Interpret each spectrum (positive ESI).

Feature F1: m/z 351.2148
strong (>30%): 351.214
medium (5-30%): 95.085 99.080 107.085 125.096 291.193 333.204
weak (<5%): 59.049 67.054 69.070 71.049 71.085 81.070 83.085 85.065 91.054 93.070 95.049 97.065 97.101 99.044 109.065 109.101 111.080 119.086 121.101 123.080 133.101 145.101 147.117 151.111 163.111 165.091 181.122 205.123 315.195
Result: Not annotated. tR 327 s.

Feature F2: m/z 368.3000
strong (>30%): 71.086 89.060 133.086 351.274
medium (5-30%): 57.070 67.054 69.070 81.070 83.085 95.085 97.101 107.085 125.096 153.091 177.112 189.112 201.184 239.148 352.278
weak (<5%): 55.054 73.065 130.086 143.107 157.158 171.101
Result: C18H42NO6+; most likely C18H38O6 as [M+NH4]+. No structure assigned. Likely class: Organooxygen compounds. tR 341 s.
Annotated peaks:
55.054 C4H7+
57.070 C4H9+
67.054 C5H7+
69.070 C5H9+
71.086 C5H11+
73.065 C4H9O+
81.070 C6H9+
83.085 C6H11+
89.060 C4H9O2+
95.085 C7H11+
97.101 C7H13+
107.085 C8H11+
125.096 C8H13O+
133.086 C6H13O3+
143.107 C8H15O2+
153.091 C9H13O2+
157.158 C10H21O+
171.101 C9H15O3+ loss of C9H27NO3
177.112 C8H17O4+ loss of C10H25NO2
189.112 C9H17O4+ loss of C9H25NO2
201.184 C12H25O2+ loss of C6H17NO4
239.148 C10H23O6+ loss of C8H19N
351.274 C18H39O6+ loss of NH3
Possible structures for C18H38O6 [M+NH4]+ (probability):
3,6,9,12,15-Pentaoxatricosan-1-ol, CCCCCCCCOCCOCCOCCOCCOCCO, p=29%
CCC(C)CCCCOCCOCCOCCOCCOCCO, p=11%
other, p=60%

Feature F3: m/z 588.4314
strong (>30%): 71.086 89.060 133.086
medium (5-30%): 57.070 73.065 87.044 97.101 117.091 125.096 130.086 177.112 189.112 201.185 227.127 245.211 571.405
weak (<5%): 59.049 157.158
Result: C28H62NO11+; most likely C28H58O11 as [M+NH4]+. No structure assigned. tR 347 s.
Annotated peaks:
57.070 C4H9+
59.049 C3H7O+
71.086 C5H11+
73.065 C4H9O+
87.044 C4H7O2+
89.060 C4H9O2+
97.101 C7H13+
117.091 C6H13O2+
125.096 C8H13O+
133.086 C6H13O3+
157.158 C10H21O+
177.112 C8H17O4+
189.112 C9H17O4+
201.185 C12H25O2+
227.127 C12H19O4+
245.211 C14H29O3+
571.405 C28H59O11+ loss of NH3
Possible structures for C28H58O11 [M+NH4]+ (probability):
CCCCCCCCOCCOCCOCCOCCOCCOCCOCCOCCOCCOCCO, p=43%
other, p=57%

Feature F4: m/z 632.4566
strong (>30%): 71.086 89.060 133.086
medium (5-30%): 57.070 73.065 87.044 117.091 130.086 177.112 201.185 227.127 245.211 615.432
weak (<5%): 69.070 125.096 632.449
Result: Ion formula C30H66NO12+; adduct and structure open. tR 348 s.
Annotated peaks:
57.070 C4H9+
69.070 C5H9+
71.086 C5H11+
73.065 C4H9O+
87.044 C4H7O2+
89.060 C4H9O2+
117.091 C6H13O2+
125.096 C8H13O+
133.086 C6H13O3+
177.112 C8H17O4+
201.185 C12H25O2+
227.127 C12H19O4+
245.211 C14H29O3+
615.432 C30H63O12+ loss of NH3

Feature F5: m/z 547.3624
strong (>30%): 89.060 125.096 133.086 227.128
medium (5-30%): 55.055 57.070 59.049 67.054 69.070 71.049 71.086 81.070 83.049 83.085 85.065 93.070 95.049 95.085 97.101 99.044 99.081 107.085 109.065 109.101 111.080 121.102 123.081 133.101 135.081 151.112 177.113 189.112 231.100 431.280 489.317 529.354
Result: Level 4: C32H51O7+. tR 355 s.
Annotated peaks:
55.055 C4H7+
57.070 C4H9+
59.049 C3H7O+
67.054 C5H7+
69.070 C5H9+
71.049 C4H7O+
71.086 C5H11+
81.070 C6H9+
83.049 C5H7O+
83.085 C6H11+
85.065 C5H9O+
93.070 C7H9+
95.049 C6H7O+
95.085 C7H11+
97.101 C7H13+
99.044 C5H7O2+
99.081 C6H11O+
107.085 C8H11+
109.065 C7H9O+
109.101 C8H13+
111.080 C7H11O+
121.102 C9H13+
123.081 C8H11O+
125.096 C8H13O+
133.101 C10H13+
135.081 C9H11O+
151.112 C10H15O+
189.112 C9H17O4+
227.128 C12H19O4+
431.280 C26H39O5+ loss of C6H12O2

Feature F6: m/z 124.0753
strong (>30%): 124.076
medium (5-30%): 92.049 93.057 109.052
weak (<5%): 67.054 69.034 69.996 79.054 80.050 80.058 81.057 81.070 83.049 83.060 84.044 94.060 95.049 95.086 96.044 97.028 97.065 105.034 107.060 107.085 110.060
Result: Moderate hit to 4-Methoxyaniline, COc1ccc(N)cc1; C7H9NO as [M+H]+. The formula is firmer than the structure. tR 358 s.
Annotated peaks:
79.054 C6H7+ loss of CH3NO
80.050 C5H6N+ loss of C2H4O
92.049 C6H6N+ loss of CH4O
93.057 C6H7N+•
95.049 C6H7O+ loss of CH3N
109.052 C6H7NO+•
110.060 C6H8NO+ loss of CH2
124.076 C7H10NO+ (precursor)

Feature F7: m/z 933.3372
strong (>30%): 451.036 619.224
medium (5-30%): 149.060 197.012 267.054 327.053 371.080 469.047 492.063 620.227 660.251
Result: No confident match or formula. tR 359 s.

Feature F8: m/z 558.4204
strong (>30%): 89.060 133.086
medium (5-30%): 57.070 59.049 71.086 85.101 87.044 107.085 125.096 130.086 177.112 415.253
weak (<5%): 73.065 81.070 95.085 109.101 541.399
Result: Ion formula C27H60NO10+; adduct and structure open. tR 363 s.
Annotated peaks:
57.070 C4H9+
59.049 C3H7O+
71.086 C5H11+
73.065 C4H9O+
81.070 C6H9+
85.101 C6H13+
87.044 C4H7O2+
89.060 C4H9O2+
95.085 C7H11+
107.085 C8H11+
109.101 C8H13+
125.096 C8H13O+
133.086 C6H13O3+
177.112 C8H17O4+
415.253 C18H39O10+ loss of C9H21N

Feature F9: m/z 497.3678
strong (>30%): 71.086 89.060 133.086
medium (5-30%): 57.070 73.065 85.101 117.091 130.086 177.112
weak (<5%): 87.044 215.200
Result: Ion formula C25H53O9+; adduct and structure open. tR 368 s.
Annotated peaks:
57.070 C4H9+
71.086 C5H11+
73.065 C4H9O+
85.101 C6H13+
87.044 C4H7O2+
89.060 C4H9O2+
117.091 C6H13O2+
133.086 C6H13O3+
177.112 C8H17O4+
215.200 C13H27O2+

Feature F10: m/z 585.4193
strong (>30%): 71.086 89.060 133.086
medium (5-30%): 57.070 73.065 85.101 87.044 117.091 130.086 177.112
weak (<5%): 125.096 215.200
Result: Ion formula C29H61O11+; adduct and structure open. Likely class: Organooxygen compounds. tR 369 s.
Annotated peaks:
57.070 C4H9+
71.086 C5H11+
73.065 C4H9O+
85.101 C6H13+
87.044 C4H7O2+
89.060 C4H9O2+
117.091 C6H13O2+
125.096 C8H13O+
133.086 C6H13O3+
177.112 C8H17O4+
215.200 C13H27O2+

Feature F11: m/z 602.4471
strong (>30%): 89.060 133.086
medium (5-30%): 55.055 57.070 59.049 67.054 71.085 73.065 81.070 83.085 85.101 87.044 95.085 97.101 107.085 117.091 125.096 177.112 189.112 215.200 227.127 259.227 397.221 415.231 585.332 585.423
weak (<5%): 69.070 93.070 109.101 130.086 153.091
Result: C29H64NO11+; most likely C29H60O11 as [M+NH4]+. No structure assigned. Likely class: Organooxygen compounds. tR 376 s.
Annotated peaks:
55.055 C4H7+
57.070 C4H9+
59.049 C3H7O+
67.054 C5H7+
69.070 C5H9+
71.085 C5H11+
73.065 C4H9O+
81.070 C6H9+
83.085 C6H11+
85.101 C6H13+
87.044 C4H7O2+
89.060 C4H9O2+
93.070 C7H9+
95.085 C7H11+
97.101 C7H13+
107.085 C8H11+
109.101 C8H13+
117.091 C6H13O2+
125.096 C8H13O+
133.086 C6H13O3+
153.091 C9H13O2+
177.112 C8H17O4+
189.112 C9H17O4+
215.200 C13H27O2+
227.127 C12H19O4+
259.227 C15H31O3+
Possible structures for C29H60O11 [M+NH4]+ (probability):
CCCCCCCCCOCCOCCOCCOCCOCCOCCOCCOCCOCCOCCO, p=49%
other, p=51%

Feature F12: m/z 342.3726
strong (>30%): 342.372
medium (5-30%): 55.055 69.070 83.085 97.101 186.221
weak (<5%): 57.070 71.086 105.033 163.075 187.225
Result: Ion formula C22H48NO+; adduct and structure open. tR 377 s.
Annotated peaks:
55.055 C4H7+
57.070 C4H9+
69.070 C5H9+
71.086 C5H11+
83.085 C6H11+
97.101 C7H13+
186.221 C12H28N+ loss of C10H20O
342.372 C22H48NO+ (precursor)

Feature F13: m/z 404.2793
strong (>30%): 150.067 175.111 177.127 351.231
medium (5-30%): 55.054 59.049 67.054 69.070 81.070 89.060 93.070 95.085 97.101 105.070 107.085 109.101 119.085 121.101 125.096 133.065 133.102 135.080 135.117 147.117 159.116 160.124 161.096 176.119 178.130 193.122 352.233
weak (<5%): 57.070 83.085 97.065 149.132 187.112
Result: Ion formula C24H38NO4+; adduct and structure open. tR 377 s.
Annotated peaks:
55.054 C4H7+
57.070 C4H9+
59.049 C3H7O+
67.054 C5H7+
69.070 C5H9+
81.070 C6H9+
83.085 C6H11+
93.070 C7H9+
95.085 C7H11+
97.065 C6H9O+
97.101 C7H13+
105.070 C8H9+
107.085 C8H11+
109.101 C8H13+
119.085 C9H11+
121.101 C9H13+
125.096 C8H13O+
133.065 C9H9O+
133.102 C10H13+
135.080 C9H11O+
135.117 C10H15+
147.117 C11H15+
149.132 C11H17+
150.067 C9H10O2+•
159.116 C12H15+
160.124 C12H16+•
161.096 C11H13O+
175.111 C12H15O+
176.119 C12H16O+•
177.127 C12H17O+
187.112 C13H15O+
193.122 C12H17O2+
351.231 C24H31O2+ loss of 2 H2O + NH3

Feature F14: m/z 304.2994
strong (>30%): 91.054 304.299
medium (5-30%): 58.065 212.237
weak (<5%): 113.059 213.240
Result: Ion formula C21H38N+; adduct and structure open. tR 378 s.
Annotated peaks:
58.065 C3H8N+
91.054 C7H7+
212.237 C14H30N+ loss of C7H8
304.299 C21H38N+ (precursor)

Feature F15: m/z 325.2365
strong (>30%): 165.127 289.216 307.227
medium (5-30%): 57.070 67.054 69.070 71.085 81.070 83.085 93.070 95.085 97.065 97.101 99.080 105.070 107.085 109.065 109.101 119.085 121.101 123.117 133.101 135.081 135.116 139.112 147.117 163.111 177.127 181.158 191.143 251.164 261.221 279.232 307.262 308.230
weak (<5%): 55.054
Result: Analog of FA 18:2;O; mass difference +27.9949, +CO. Formula C19H32O4, [M+H]+. The scaffold is a hypothesis. tR 378 s.
Annotated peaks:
81.070 C6H9+
83.085 C6H11+
93.070 C7H9+
95.085 C7H11+
97.101 C7H13+
99.080 C6H11O+
105.070 C8H9+
107.085 C8H11+
109.065 C7H9O+
109.101 C8H13+
119.085 C9H11+
121.101 C9H13+
123.117 C9H15+
133.101 C10H13+ loss of C9H20O4
135.081 C9H11O+ loss of C10H22O3
135.116 C10H15+ loss of C9H18O4
139.112 C9H15O+ loss of C10H18O3
147.117 C11H15+ loss of C8H18O4
163.111 C11H15O+ loss of C8H18O3
165.127 C11H17O+ loss of C8H16O3
177.127 C12H17O+ loss of C7H16O3
181.158 C12H21O+ loss of C7H12O3
191.143 C13H19O+ loss of C6H14O3
251.164 C15H23O3+ loss of C4H10O
261.221 C18H29O+ loss of CH2O2 + H2O
279.232 C18H31O2+ loss of CH2O2
289.216 C19H29O2+ loss of 2 H2O
307.227 C19H31O3+ loss of H2O

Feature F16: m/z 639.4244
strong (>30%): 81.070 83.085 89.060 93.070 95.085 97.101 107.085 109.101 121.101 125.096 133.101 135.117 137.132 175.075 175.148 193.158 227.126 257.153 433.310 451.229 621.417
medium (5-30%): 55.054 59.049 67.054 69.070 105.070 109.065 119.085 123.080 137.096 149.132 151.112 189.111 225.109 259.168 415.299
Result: Best formula C39H58O7 as [M+H]+; not identified further. tR 381 s.
Annotated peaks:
55.054 C4H7+
59.049 C3H7O+
67.054 C5H7+
69.070 C5H9+
81.070 C6H9+
83.085 C6H11+
93.070 C7H9+
95.085 C7H11+
97.101 C7H13+
105.070 C8H9+
107.085 C8H11+
109.065 C7H9O+
109.101 C8H13+
119.085 C9H11+
121.101 C9H13+
123.080 C8H11O+
125.096 C8H13O+
133.101 C10H13+
135.117 C10H15+
137.096 C9H13O+
137.132 C10H17+
149.132 C11H17+
151.112 C10H15O+
175.075 C11H11O2+
175.148 C13H19+
189.111 C9H17O4+
193.158 C13H21O+
257.153 C17H21O2+
259.168 C17H23O2+
415.299 C30H39O+
433.310 C30H41O2+

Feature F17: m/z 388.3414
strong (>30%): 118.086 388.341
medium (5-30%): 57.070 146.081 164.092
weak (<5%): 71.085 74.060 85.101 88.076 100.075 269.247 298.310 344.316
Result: Ion formula C22H46NO4+; adduct and structure open. Likely class: Carboxylic acids and derivatives. tR 383 s.
Annotated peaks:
57.070 C4H9+
71.085 C5H11+
74.060 C3H8NO+
85.101 C6H13+
88.076 C4H10NO+
100.075 C5H10NO+
118.086 C5H12NO2+
146.081 C6H12NO3+
164.092 C6H14NO4+
269.247 C17H33O2+ loss of C5H13NO2
298.310 C19H40NO+ loss of C3H6O3
344.316 C20H42NO3+ loss of C2H4O
388.341 C22H46NO4+ (precursor)
Possible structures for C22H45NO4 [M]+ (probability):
carboxymethyl-hexadecyl-bis(2-hydroxyethyl)azanium, CCCCCCCCCCCCCCCC[N+](CCO)(CCO)CC(=O)[O-], p=34%
other, p=66%

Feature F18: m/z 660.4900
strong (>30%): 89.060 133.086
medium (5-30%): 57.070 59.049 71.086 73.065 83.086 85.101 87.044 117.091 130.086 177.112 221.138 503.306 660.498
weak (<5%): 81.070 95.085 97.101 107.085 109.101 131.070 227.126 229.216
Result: C32H70NO12+; most likely C32H66O12 as [M+NH4]+. No structure assigned. tR 385 s.
Annotated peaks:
57.070 C4H9+
59.049 C3H7O+
71.086 C5H11+
73.065 C4H9O+
81.070 C6H9+
83.086 C6H11+
85.101 C6H13+
87.044 C4H7O2+
89.060 C4H9O2+
95.085 C7H11+
97.101 C7H13+
107.085 C8H11+
109.101 C8H13+
117.091 C6H13O2+
131.070 C6H11O3+
133.086 C6H13O3+
177.112 C8H17O4+
221.138 C10H21O5+
229.216 C14H29O2+
503.306 C22H47O12+ loss of C10H23N
Possible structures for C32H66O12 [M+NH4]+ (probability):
CCCCCCCCOCC(C)OCC(C)OCCOCCOCCOCCOCCOCCOCCOCCOCCO (in silico), p=15%
CCCCCCCCCCOCCOCCOCCOCCOCCOCCOCCOCCOCCOCCOCCO, p=3%
other, p=82%

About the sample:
Source given for the study: built environment
MS platform: Q Exactive
Method: C18 positive ESI Q Exactive Plus
Setting: teaching building
Extract: 50% ethanol
Material: metal surface swab
Surface location: floor_addIfOfficeOrLab
Dataset: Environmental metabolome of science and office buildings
